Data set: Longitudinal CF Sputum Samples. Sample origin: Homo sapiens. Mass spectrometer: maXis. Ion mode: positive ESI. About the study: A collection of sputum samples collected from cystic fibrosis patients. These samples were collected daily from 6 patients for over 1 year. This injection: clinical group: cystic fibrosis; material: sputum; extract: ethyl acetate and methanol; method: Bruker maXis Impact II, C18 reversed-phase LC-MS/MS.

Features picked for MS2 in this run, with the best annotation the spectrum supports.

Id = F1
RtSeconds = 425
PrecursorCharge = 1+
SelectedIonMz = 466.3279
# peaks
mz=97.1012 int=18 "C7H13+"
mz=98.9844 int=50 "H4O4P+"
mz=111.1181 int=14
mz=118.0870 int=13 "C5H12NO2+"
mz=155.0107 int=23 "C3H8O5P+"
mz=173.0204 int=40 "C3H10O6P+"
mz=292.2985 int=100 "C20H38N+"
mz=293.3024 int=47
mz=310.3118 int=28
mz=423.2863 int=16 "C21H44O6P+ loss of C2H5N"
-> Ion formula C23H49NO6P+; adduct and structure open. Likely class: Glycerophospholipids. (p = 0.97)

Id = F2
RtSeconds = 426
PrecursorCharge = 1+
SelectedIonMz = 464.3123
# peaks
mz=98.9842 int=3
mz=155.0104 int=7 "C3H8O5P+"
mz=292.2986 int=100 "C20H38N+"
mz=293.3009 int=24
mz=294.3047 int=2
mz=310.3086 int=23
mz=311.3119 int=7
mz=390.2744 int=7
mz=446.3025 int=5 "C23H45NO5P+ loss of H2O"
mz=464.3112 int=5 "C23H47NO6P+ precursor"
-> LPE O-18:2, C23H46NO6P, [M+H]+ (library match). The chain is known only by its carbons and double bonds. Class: ether lysophosphatidylethanolamine.

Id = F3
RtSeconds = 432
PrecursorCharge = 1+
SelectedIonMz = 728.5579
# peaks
mz=184.0723 int=26
mz=294.3146 int=8 "C20H40N+"
mz=307.3006 int=15
mz=337.2726 int=100 "C21H37O3+"
mz=338.2770 int=14
mz=339.2875 int=68
mz=340.2895 int=17
mz=392.2904 int=17 "C24H40O4+•"
mz=587.5400 int=9 "C39H71O3+"
mz=589.5587 int=9
-> Ion formula C41H79NO7P+; adduct and structure open. (p = 1.00)

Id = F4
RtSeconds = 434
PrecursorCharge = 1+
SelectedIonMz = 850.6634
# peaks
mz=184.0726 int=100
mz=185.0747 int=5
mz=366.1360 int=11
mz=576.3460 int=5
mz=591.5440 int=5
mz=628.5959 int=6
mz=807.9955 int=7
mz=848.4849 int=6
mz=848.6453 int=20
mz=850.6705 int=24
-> Lipid: PC O-42:5 (C50H92NO7P, [M+H]+). Sum composition; the individual chains are not resolved.

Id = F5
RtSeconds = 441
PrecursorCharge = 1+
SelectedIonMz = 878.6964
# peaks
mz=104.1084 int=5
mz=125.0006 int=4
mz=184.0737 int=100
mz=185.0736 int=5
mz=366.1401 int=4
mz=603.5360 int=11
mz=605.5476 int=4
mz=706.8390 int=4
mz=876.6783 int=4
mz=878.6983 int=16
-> Lipid: PC O-44:5 (C52H96NO7P, [M+H]+).
